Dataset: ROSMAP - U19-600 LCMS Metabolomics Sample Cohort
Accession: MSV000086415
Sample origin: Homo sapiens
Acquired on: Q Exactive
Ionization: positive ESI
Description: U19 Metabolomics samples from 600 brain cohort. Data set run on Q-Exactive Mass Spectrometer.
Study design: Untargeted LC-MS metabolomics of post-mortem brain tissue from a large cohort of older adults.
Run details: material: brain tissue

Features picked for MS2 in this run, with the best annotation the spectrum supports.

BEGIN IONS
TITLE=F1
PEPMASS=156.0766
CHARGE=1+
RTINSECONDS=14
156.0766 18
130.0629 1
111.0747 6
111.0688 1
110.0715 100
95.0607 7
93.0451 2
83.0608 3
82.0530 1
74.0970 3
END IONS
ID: Neutral formula C6H9N3O2 ([M+H]+); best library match histidine, SMILES NC(Cc1c[nH]cn1)C(=O)O.
Peak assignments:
83.0608 = C4H7N2+ loss of C2H3NO2
93.0451 = C5H5N2+ loss of CH5NO2
95.0607 = C5H7N2+ loss of CH3NO2
110.0715 = C5H8N3+ histidine immonium
156.0766 = C6H10N3O2+ (precursor)

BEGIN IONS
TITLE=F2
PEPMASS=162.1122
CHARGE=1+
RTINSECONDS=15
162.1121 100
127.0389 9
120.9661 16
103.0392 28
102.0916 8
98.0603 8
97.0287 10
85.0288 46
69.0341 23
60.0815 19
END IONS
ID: The ion is C7H16NO3+. (p = 1.00).
Peak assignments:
60.0815 = C3H10N+
69.0341 = C4H5O+ loss of C3H11NO2
85.0288 = C4H5O2+ loss of C3H11NO
98.0603 = C5H8NO+ loss of C2H8O2
102.0916 = C5H12NO+ loss of C2H4O2
103.0392 = C4H7O3+ loss of C3H9N
162.1121 = C7H16NO3+ (precursor)

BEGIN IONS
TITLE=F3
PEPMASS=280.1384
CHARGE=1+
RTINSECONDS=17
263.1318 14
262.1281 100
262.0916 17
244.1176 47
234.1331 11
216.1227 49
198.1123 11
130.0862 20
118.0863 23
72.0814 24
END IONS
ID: C11H22NO7+; most likely C11H21NO7 as [M+H]+. No structure assigned. (p = 0.90).
Peak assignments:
72.0814 = C4H10N+
118.0863 = C5H12NO2+
130.0862 = C6H12NO2+
198.1123 = C10H16NO3+ loss of CH6O4
216.1227 = C10H18NO4+ loss of CH2O2 + H2O
234.1331 = C10H20NO5+ loss of CH2O2
244.1176 = C11H18NO5+ loss of 2 H2O
262.1281 = C11H20NO6+ loss of H2O
Chance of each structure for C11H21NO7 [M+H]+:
0.16 N-(1-deoxy-fructopyranos-1-yl)-valine betaine, CC(C)C(NCC1(O)OCC(O)C(O)C1O)C(=O)O
0.13 N-(1-Deoxy-1-fructosyl)valine, CC(C)C(NCC1(O)OC(CO)C(O)C1O)C(=O)O
0.11 CC(C)C(NCC(=O)C(O)C(O)C(O)CO)C(=O)O
0.60 something else

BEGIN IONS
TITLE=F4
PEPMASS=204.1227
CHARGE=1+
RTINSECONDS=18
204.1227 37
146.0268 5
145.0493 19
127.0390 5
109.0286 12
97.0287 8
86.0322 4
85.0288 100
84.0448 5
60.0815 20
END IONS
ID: C9H18NO4, [M]+: Acetylcarnitine or an isomer (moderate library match). CC(=O)OC(CC(=O)O)C[N+](C)(C)C In shorthand, CAR 2:0.
Peak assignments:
60.0815 = C3H10N+
85.0288 = C4H5O2+
145.0493 = C6H9O4+ loss of C3H9N
204.1227 = C9H18NO4+ (precursor)

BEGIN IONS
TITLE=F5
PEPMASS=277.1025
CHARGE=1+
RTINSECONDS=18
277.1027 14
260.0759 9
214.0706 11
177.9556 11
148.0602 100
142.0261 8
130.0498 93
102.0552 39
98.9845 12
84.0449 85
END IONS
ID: C10H16N2O7, seen as [M+H]+. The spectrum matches .gamma.-Glutamyl-L-glutamic Acid, NC(CCC(=O)NC(CCC(=O)O)C(=O)O)C(=O)O (MSI level 2).
Peak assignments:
84.0449 = C4H6NO+
102.0552 = C4H8NO2+
130.0498 = C5H8NO3+
148.0602 = C5H10NO4+
214.0706 = C9H12NO5+ loss of CH5NO2
260.0759 = C10H14NO7+ loss of NH3
277.1027 = C10H17N2O7+ (precursor)

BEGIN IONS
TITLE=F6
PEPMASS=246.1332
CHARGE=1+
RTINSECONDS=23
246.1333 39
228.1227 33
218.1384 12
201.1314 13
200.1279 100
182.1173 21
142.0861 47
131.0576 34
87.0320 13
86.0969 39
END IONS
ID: The ion is C11H20NO5+. (p = 1.00).
Peak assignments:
86.0969 = C5H12N+
142.0861 = C7H12NO2+
182.1173 = C10H16NO2+ loss of CH2O2 + H2O
200.1279 = C10H18NO3+ loss of CH2O2
218.1384 = C10H20NO4+ loss of CO
228.1227 = C11H18NO4+ loss of H2O
246.1333 = C11H20NO5+ (precursor)

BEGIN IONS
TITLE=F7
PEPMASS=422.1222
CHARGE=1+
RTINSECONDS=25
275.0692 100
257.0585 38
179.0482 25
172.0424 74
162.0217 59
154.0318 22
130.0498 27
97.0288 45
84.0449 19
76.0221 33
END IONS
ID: C15H24N3O9S+; most likely C15H23N3O9S as [M+H]+. No structure assigned. Likely class: Carboxylic acids and derivatives. (p = 0.97).
Peak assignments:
76.0221 = C2H6NS+
84.0449 = C4H6NO+
97.0288 = C5H5O2+
130.0498 = C5H8NO3+
154.0318 = C7H8NOS+
162.0217 = C5H8NO3S+
172.0424 = C7H10NO2S+
257.0585 = C10H13N2O4S+
275.0692 = C10H15N2O5S+

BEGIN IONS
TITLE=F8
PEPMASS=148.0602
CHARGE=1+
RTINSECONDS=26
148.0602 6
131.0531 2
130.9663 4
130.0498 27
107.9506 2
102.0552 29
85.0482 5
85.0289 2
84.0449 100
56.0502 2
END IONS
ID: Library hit: glutamic acid; C5H9NO4; [M+H]+; NC(CCC(=O)O)C(=O)O.
Peak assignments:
56.0502 = C3H6N+ loss of C2H4O4
84.0449 = C4H6NO+ loss of CH2O2 + H2O
85.0289 = C4H5O2+ loss of CH5NO2
102.0552 = C4H8NO2+ loss of CH2O2
130.0498 = C5H8NO3+ loss of H2O
148.0602 = C5H10NO4+ (precursor)

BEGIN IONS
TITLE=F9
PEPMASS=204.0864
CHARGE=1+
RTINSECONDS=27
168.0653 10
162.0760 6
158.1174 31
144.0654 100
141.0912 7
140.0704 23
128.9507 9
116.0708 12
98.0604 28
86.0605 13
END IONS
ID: C8H14NO5+; most likely C8H13NO5 as [M+H]+. No structure assigned. (p = 0.92).
Peak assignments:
86.0605 = C4H8NO+
98.0604 = C5H8NO+
116.0708 = C5H10NO2+ loss of C3H4O3
140.0704 = C7H10NO2+ loss of CH2O2 + H2O
144.0654 = C6H10NO3+ loss of C2H4O2
162.0760 = C6H12NO4+ loss of C2H2O
168.0653 = C8H10NO3+ loss of 2 H2O
Chance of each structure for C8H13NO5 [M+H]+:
0.31 N2-Acetyl-aminoadipate, CC(=O)NC(CCCC(=O)O)C(=O)O
0.69 something else

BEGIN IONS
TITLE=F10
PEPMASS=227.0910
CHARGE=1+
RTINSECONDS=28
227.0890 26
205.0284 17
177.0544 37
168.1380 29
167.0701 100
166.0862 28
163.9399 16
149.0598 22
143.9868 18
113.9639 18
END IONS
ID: The ion is C11H15O5+. (p = 0.97).
Peak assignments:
149.0598 = C9H9O2+ loss of C2H6O3
167.0701 = C9H11O3+ loss of C2H4O2
177.0544 = C10H9O3+ loss of CH6O2
227.0890 = C11H15O5+ (precursor)

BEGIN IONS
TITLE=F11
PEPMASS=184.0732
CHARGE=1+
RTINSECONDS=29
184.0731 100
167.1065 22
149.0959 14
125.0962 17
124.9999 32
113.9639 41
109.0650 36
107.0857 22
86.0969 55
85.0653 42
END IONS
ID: The ion is C5H15NO4P+. (p = 0.93).
Peak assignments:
85.0653 = C5H9O+ loss of H6NO3P
86.0969 = C5H12N+ loss of H3PO4
124.9999 = C2H6O4P+ loss of C3H9N
184.0731 = C5H15NO4P+ (precursor)

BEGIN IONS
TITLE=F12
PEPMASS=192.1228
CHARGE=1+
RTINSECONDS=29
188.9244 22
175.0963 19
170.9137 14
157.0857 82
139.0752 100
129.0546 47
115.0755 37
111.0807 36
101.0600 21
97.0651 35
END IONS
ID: The ion is C8H18NO4+. (p = 1.00).
Peak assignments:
97.0651 = C6H9O+ loss of C2H9NO3
101.0600 = C5H9O2+ loss of C3H9NO2
111.0807 = C7H11O+ loss of CH7NO3
115.0755 = C6H11O2+ loss of C2H7NO2
129.0546 = C6H9O3+ loss of C2H9NO
139.0752 = C8H11O2+ loss of 2 H2O + NH3
157.0857 = C8H13O3+ loss of H2O + NH3
175.0963 = C8H15O4+ loss of NH3

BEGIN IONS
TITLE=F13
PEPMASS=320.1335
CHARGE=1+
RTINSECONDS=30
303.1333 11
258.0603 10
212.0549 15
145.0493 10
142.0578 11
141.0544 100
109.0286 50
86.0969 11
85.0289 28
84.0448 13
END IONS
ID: C13H22NO8+; most likely C13H18O8 as [M+NH4]+. No structure assigned. (p = 0.99).
Peak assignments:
85.0289 = C4H5O2+
109.0286 = C6H5O2+
141.0544 = C7H9O3+
145.0493 = C6H9O4+
258.0603 = C10H12NO7+ loss of C3H10O
Chance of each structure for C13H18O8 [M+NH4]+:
0.07 COc1cc(O)cc(OC2OC(CO)C(O)C(O)C2O)c1
0.05 Methoxybenzenediol + O-Hex, COc1cc(O)ccc1OC1OC(CO)C(O)C(O)C1O
0.05 Tachioside, COc1cc(OC2OC(CO)C(O)C(O)C2O)ccc1O
0.83 something else

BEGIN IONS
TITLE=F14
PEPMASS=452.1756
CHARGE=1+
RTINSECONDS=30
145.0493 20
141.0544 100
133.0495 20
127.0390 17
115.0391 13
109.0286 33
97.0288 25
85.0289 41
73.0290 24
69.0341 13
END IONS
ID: C18H30NO12+; most likely C18H26O12 as [M+NH4]+. No structure assigned. (p = 0.97).
Peak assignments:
69.0341 = C4H5O+
73.0290 = C3H5O2+
85.0289 = C4H5O2+
97.0288 = C5H5O2+
109.0286 = C6H5O2+
115.0391 = C5H7O3+
127.0390 = C6H7O3+
133.0495 = C5H9O4+
141.0544 = C7H9O3+
145.0493 = C6H9O4+
Chance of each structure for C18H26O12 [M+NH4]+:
0.30 COc1cc(OC2OC(COC3OCC(O)C(O)C3O)C(O)C(O)C2O)ccc1O
0.11 Capparoside a, COc1cc(O)ccc1OC1OC(COC2OCC(O)C(O)C2O)C(O)C(O)C1O
0.59 something else

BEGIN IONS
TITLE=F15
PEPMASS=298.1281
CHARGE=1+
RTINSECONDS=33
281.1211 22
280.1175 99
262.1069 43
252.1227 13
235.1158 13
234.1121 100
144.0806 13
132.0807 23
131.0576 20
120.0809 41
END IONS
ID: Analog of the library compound (O=CC(NC(Cc1ccccc1)C(=O)O)C(O)C(O)C(O)CO); mass difference -30.0106, -CH2O. 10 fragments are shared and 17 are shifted. Formula C14H19NO6, [M+H]+. The scaffold is a hypothesis.
Peak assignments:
120.0809 = C8H10N+
132.0807 = C9H10N+
144.0806 = C10H10N+
234.1121 = C13H16NO3+ loss of CH2O2 + H2O
252.1227 = C13H18NO4+ loss of CH2O2
262.1069 = C14H16NO4+ loss of 2 H2O
280.1175 = C14H18NO5+ loss of H2O

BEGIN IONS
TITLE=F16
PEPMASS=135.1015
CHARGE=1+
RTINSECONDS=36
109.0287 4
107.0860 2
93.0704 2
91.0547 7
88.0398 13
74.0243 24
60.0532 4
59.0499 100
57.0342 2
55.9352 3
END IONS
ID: C6H15O3+; most likely C6H14O3 as [M+H]+. No structure assigned. (p = 0.97).
Peak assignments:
59.0499 = C3H7O+ loss of C3H8O2

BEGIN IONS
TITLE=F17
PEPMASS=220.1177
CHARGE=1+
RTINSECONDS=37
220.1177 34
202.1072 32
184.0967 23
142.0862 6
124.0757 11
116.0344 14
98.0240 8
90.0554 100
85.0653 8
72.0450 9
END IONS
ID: Neutral formula C9H17NO5 ([M+H]+); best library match pantothenic acid, SMILES CC(C)(CO)C(O)C(=O)NCCC(=O)O.
Peak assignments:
72.0450 = C3H6NO+
85.0653 = C5H9O+
90.0554 = C3H8NO2+
98.0240 = C4H4NO2+
116.0344 = C4H6NO3+
124.0757 = C7H10NO+ loss of C2H8O4
142.0862 = C7H12NO2+ loss of C2H6O3
184.0967 = C9H14NO3+ loss of 2 H2O
202.1072 = C9H16NO4+ loss of H2O
220.1177 = C9H18NO5+ (precursor)

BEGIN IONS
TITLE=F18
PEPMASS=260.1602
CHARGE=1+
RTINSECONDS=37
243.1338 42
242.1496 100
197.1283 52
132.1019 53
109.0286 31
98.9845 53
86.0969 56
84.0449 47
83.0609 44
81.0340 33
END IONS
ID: C11H22N3O4+; most likely C11H21N3O4 as [M+H]+. No structure assigned. (p = 0.97).
Peak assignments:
81.0340 = C5H5O+
83.0609 = C4H7N2+
84.0449 = C4H6NO+
86.0969 = C5H12N+
109.0286 = C6H5O2+
132.1019 = C6H14NO2+
197.1283 = C10H17N2O2+ loss of CH5NO2
242.1496 = C11H20N3O3+ loss of H2O
243.1338 = C11H19N2O4+ loss of NH3
Chance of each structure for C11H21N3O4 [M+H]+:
0.14 Gln-Leu, CC(C)CC(NC(=O)C(N)CCC(N)=O)C(=O)O
0.86 something else

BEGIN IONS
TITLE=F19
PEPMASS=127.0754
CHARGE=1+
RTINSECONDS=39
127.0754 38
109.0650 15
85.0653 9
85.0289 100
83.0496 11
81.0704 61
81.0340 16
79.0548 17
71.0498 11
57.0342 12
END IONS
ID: The ion is C7H11O2+. (p = 1.00).
Peak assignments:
57.0342 = C3H5O+ loss of C4H6O
71.0498 = C4H7O+ loss of C3H4O
79.0548 = C6H7+ loss of CH4O2
81.0340 = C5H5O+ loss of C2H6O
81.0704 = C6H9+ loss of CH2O2
83.0496 = C5H7O+ loss of C2H4O
85.0289 = C4H5O2+ loss of C3H6
85.0653 = C5H9O+ loss of C2H2O
109.0650 = C7H9O+ loss of H2O
127.0754 = C7H11O2+ (precursor)

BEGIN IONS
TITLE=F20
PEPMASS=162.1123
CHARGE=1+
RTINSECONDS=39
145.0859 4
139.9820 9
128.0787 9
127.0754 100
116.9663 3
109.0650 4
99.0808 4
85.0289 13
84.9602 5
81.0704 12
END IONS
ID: C7H16NO3+; most likely C7H12O3 as [M+NH4]+. No structure assigned. (p = 0.96).
Peak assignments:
81.0704 = C6H9+ loss of CH7NO3
85.0289 = C4H5O2+ loss of C3H11NO
99.0808 = C6H11O+ loss of CH5NO2
109.0650 = C7H9O+ loss of 2 H2O + NH3
127.0754 = C7H11O2+ loss of H2O + NH3
145.0859 = C7H13O3+ loss of NH3

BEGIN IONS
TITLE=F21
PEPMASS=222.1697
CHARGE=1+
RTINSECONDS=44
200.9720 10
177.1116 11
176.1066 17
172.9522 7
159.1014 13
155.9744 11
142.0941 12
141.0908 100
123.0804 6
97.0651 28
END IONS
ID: C10H24NO4+; most likely C10H20O4 as [M+NH4]+. No structure assigned. (p = 0.98).
Peak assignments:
97.0651 = C6H9O+
123.0804 = C8H11O+ loss of C2H13NO3
141.0908 = C8H13O2+ loss of C2H11NO2
159.1014 = C8H15O3+ loss of C2H9NO
177.1116 = C8H17O4+ loss of C2H7N

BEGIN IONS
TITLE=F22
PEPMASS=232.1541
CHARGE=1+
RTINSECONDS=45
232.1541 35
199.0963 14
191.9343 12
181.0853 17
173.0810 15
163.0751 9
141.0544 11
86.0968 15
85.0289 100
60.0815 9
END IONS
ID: CAR 4:0, C11H21NO4, [M+H]+; acylcarnitine by its class-specific fragments.
Peak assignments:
60.0815 = C3H10N+
85.0289 = C4H5O2+
86.0968 = C5H12N+
173.0810 = C8H13O4+ loss of C3H9N
232.1541 = C11H22NO4+ (precursor)

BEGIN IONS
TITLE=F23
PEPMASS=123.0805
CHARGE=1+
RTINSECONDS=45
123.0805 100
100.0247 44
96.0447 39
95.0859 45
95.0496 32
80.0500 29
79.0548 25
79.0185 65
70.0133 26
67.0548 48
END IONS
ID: The ion is C8H11O+. (p = 1.00).
Peak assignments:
67.0548 = C5H7+ loss of C3H4O
79.0185 = C5H3O+ loss of C3H8
79.0548 = C6H7+ loss of C2H4O
95.0496 = C6H7O+ loss of C2H4
95.0859 = C7H11+ loss of CO
123.0805 = C8H11O+ (precursor)

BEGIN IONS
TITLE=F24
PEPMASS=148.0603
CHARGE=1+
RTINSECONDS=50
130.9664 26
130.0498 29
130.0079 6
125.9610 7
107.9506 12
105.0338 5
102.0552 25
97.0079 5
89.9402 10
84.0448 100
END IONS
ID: glutamic acid, NC(CCC(=O)O)C(=O)O; C5H9NO4, [M+H]+. No standard was run. (p = 0.94).
Peak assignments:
84.0448 = C4H6NO+ loss of CH2O2 + H2O
102.0552 = C4H8NO2+ loss of CH2O2
130.0498 = C5H8NO3+ loss of H2O
Chance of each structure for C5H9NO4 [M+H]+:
0.94 glutamic acid, NC(CCC(=O)O)C(=O)O
0.06 something else

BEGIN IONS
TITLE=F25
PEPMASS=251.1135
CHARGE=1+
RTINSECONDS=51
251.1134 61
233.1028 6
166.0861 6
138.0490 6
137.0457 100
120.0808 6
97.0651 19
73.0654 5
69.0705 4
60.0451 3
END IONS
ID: C11H15N4O3+; most likely C11H14N4O3 as [M+H]+. No structure assigned. (p = 0.93).
Peak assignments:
69.0705 = C5H9+
73.0654 = C4H9O+
97.0651 = C6H9O+
120.0808 = C8H10N+
137.0457 = C5H5N4O+
166.0861 = C9H12NO2+ loss of C2H3N3O
233.1028 = C11H13N4O2+ loss of H2O
251.1134 = C11H15N4O3+ (precursor)
Chance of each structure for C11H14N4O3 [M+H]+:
0.16 O=C(O)CCCCCn1cnc2c(=O)[nH]cnc21 (in silico)
0.09 Aristeromycin M, CC1CC(n2cnc3c(=O)[nH]cnc32)C(O)C1O
0.75 something else

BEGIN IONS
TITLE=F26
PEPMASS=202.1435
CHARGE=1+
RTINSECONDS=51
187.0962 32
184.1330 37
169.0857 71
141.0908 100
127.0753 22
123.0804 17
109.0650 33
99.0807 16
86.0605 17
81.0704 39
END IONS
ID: C10H20NO3+; most likely C10H19NO3 as [M+H]+. No structure assigned. (p = 0.89).
Peak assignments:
81.0704 = C6H9+
86.0605 = C4H8NO+
99.0807 = C6H11O+
109.0650 = C7H9O+ loss of C3H11NO2
123.0804 = C8H11O+ loss of C2H9NO2
127.0753 = C7H11O2+ loss of C3H9NO
141.0908 = C8H13O2+ loss of C2H7NO
184.1330 = C10H18NO2+ loss of H2O

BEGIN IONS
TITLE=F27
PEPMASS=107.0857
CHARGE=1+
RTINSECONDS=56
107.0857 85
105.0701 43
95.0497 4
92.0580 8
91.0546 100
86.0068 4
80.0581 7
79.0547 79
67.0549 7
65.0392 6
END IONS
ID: The ion is C8H11+. (p = 1.00).
Peak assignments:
65.0392 = C5H5+ loss of C3H6
67.0549 = C5H7+ loss of C3H4
79.0547 = C6H7+ loss of C2H4
91.0546 = C7H7+ loss of CH4
107.0857 = C8H11+ (precursor)
Chance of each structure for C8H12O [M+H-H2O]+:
0.07 2,5-dimethylcyclohexa-2,4-dien-1-ol, CC1=CC=C(C)C(O)C1
0.06 1,5-dimethylcyclohexa-2,4-dien-1-ol, CC1=CC=CC(C)(O)C1
0.05 1,4-dimethylcyclohexa-2,4-dien-1-ol, CC1=CCC(C)(O)C=C1
0.82 something else

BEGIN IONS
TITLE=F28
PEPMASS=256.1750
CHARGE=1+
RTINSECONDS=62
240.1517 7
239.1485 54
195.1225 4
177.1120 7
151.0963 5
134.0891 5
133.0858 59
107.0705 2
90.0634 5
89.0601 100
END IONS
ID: pentaethylene glycol, OCCOCCOCCOCCOCCO; C10H22O6, [M+NH4]+. No standard was run. (p = 0.91).
Peak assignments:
89.0601 = C4H9O2+
133.0858 = C6H13O3+
151.0963 = C6H15O4+
177.1120 = C8H17O4+ loss of C2H9NO2
239.1485 = C10H23O6+ loss of NH3
Chance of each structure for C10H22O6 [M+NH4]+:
0.91 pentaethylene glycol, OCCOCCOCCOCCOCCO
0.09 something else

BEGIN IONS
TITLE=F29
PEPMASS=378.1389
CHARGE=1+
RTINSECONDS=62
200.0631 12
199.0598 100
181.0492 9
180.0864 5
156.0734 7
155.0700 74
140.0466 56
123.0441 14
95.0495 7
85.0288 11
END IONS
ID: Glucosyringic acid, COc1cc(C(=O)O)cc(OC)c1OC1OC(CO)C(O)C(O)C1O or a close isomer (C15H20O10, [M+NH4]+). (p = 0.94).
Peak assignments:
85.0288 = C4H5O2+
95.0495 = C6H7O+
123.0441 = C7H7O2+
140.0466 = C7H8O3+•
155.0700 = C8H11O3+
180.0864 = C6H14NO5+
181.0492 = C9H9O4+
199.0598 = C9H11O5+
Chance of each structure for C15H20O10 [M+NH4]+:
0.40 Glucosyringic acid, COc1cc(C(=O)O)cc(OC)c1OC1OC(CO)C(O)C(O)C1O
0.12 Benzoic acid + 1O, 2MeO, O-Hex, COc1cc(C(=O)OC2OC(CO)C(O)C(O)C2O)cc(OC)c1O
0.48 something else

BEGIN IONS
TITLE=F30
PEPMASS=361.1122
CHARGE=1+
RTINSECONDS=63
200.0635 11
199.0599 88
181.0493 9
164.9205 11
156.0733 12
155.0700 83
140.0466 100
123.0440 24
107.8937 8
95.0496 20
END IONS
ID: C15H21O10+; most likely C15H20O10 as [M+H]+. No structure assigned. Likely class: Tannins. (p = 0.99).
Peak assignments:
95.0496 = C6H7O+
123.0440 = C7H7O2+
140.0466 = C7H8O3+•
155.0700 = C8H11O3+
181.0493 = C9H9O4+
199.0599 = C9H11O5+
Chance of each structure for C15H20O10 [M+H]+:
0.29 Benzoic acid + 1O, 2MeO, O-Hex, COc1cc(C(=O)OC2OC(CO)C(O)C(O)C2O)cc(OC)c1O
0.13 Glucosyringic acid, COc1cc(C(=O)O)cc(OC)c1OC1OC(CO)C(O)C(O)C1O
0.58 something else

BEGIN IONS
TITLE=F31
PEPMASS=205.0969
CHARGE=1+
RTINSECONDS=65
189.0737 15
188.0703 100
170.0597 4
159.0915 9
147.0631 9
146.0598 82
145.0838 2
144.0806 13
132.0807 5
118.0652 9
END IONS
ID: Level 2: Tryptophan | C11H12N2O2 | [M+H]+ | c12ccccc1c(CC(N)C(=O)O)c[nH]2 Could also be O=C(O)CNCc1c[nH]c2ccccc12.
Peak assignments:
118.0652 = C8H8N+ loss of C3H5NO2
132.0807 = C9H10N+ loss of C2H3NO2
144.0806 = C10H10N+ loss of CH3NO2
146.0598 = C9H8NO+ loss of C2H5NO
159.0915 = C10H11N2+ loss of CH2O2
170.0597 = C11H8NO+ loss of H2O + NH3
188.0703 = C11H10NO2+ loss of NH3

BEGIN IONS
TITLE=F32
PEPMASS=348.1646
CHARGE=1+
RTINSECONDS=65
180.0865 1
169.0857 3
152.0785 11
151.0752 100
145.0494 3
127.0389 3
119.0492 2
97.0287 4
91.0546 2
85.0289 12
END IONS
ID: Level 3: C15H22O8 | [M+NH4]+ | Homovanillyl alcohol 4-O-glucoside or isomer | COc1cc(CCO)ccc1OC1OC(CO)C(O)C(O)C1O.
Peak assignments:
85.0289 = C4H5O2+
91.0546 = C7H7+
119.0492 = C8H7O+
145.0494 = C6H9O4+
151.0752 = C9H11O2+
169.0857 = C9H13O3+

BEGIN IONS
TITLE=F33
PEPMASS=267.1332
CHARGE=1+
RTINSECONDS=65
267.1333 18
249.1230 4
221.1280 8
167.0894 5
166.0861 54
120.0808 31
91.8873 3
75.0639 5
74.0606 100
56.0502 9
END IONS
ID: Neutral formula C13H18N2O4 ([M+H]+); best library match H-Thr-Phe-OH, SMILES O=C(NC(Cc1ccccc1)C(=O)O)C(N)C(C)O.
Peak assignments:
56.0502 = C3H6N+
74.0606 = C3H8NO+
120.0808 = C8H10N+ phenylalanine immonium
166.0861 = C9H12NO2+
221.1280 = C12H17N2O2+ loss of CH2O2
249.1230 = C13H17N2O3+ loss of H2O
267.1333 = C13H19N2O4+ (precursor)

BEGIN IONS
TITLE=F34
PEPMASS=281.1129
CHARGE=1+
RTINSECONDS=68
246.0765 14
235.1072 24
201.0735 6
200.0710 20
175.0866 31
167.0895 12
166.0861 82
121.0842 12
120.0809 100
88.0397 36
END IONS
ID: Level 2: Asp-Phe | C13H16N2O5 | [M+H]+ | NC(CC(=O)O)C(O)=NC(Cc1ccccc1)C(=O)O.
Peak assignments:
88.0397 = C3H6NO2+
120.0809 = C8H10N+ phenylalanine immonium
166.0861 = C9H12NO2+
175.0866 = C10H11N2O+
200.0710 = C12H10NO2+ loss of CH7NO3
235.1072 = C12H15N2O3+ loss of CH2O2
246.0765 = C13H12NO4+ loss of H2O + NH3

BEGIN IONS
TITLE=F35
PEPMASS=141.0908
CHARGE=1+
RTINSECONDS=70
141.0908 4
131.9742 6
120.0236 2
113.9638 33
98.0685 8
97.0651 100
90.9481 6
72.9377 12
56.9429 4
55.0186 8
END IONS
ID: The ion is C8H13O2+. (p = 1.00).
Peak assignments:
55.0186 = C3H3O+ loss of C5H10O
97.0651 = C6H9O+ loss of C2H4O
141.0908 = C8H13O2+ (precursor)
Chance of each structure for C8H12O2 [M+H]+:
0.23 ethenyl hex-2-enoate, C=COC(=O)C=CCCC
0.07 6-ethenoxyhex-1-en-3-one, C=COCCCC(=O)C=C
0.05 CCCC=CC(=O)CC=O (in silico)
0.04 5-oxooct-6-enal, CC=CC(=O)CCCC=O
0.04 ethenyl 4-methylpent-2-enoate, C=COC(=O)C=CC(C)C
0.57 something else

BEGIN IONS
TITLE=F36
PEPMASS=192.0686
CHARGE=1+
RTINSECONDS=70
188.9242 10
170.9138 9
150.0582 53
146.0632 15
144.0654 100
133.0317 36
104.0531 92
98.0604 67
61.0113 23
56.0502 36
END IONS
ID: Neutral formula C7H13NO3S ([M+H]+); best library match N-acetyl-dl-methionine, SMILES CSCCC(NC(C)=O)C(=O)O. Alternative with the same formula: CCCC(=O)NC(CS)C(=O)O.
Peak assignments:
56.0502 = C3H6N+
61.0113 = C2H5S+
98.0604 = C5H8NO+ loss of C2H6O2S
104.0531 = C4H10NS+ loss of C3H4O3
133.0317 = C5H9O2S+ loss of C2H5NO
144.0654 = C6H10NO3+ loss of CH4S
146.0632 = C6H12NOS+ loss of CH2O2
150.0582 = C5H12NO2S+ loss of C2H2O

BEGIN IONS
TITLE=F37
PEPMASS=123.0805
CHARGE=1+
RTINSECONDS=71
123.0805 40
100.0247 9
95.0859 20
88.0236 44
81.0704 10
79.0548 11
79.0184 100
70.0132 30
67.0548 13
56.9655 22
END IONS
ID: C8H11O+; most likely C8H10O as [M+H]+. No structure assigned. (p = 0.97).
Peak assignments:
67.0548 = C5H7+ loss of C3H4O
79.0184 = C5H3O+ loss of C3H8
79.0548 = C6H7+ loss of C2H4O
81.0704 = C6H9+ loss of C2H2O
95.0859 = C7H11+ loss of CO
123.0805 = C8H11O+ (precursor)

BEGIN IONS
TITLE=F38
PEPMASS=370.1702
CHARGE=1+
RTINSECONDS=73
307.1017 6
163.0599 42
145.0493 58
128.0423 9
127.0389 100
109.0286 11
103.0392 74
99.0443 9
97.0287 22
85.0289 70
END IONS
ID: C14H28NO10+; most likely C14H24O10 as [M+NH4]+. No structure assigned. Likely class: Saccharolipids. (p = 1.00).
Peak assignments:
85.0289 = C4H5O2+
97.0287 = C5H5O2+
99.0443 = C5H7O2+
103.0392 = C4H7O3+
109.0286 = C6H5O2+
127.0389 = C6H7O3+
145.0493 = C6H9O4+
163.0599 = C6H11O5+
307.1017 = C12H19O9+ loss of C2H9NO
Chance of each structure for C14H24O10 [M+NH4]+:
0.23 CCOC1OC(COC(=O)CC(C)(O)CC(=O)O)C(O)C(O)C1O
0.07 CCOC1OC(CO)C(OC(=O)CC(C)(O)CC(=O)O)C(O)C1O
0.70 something else
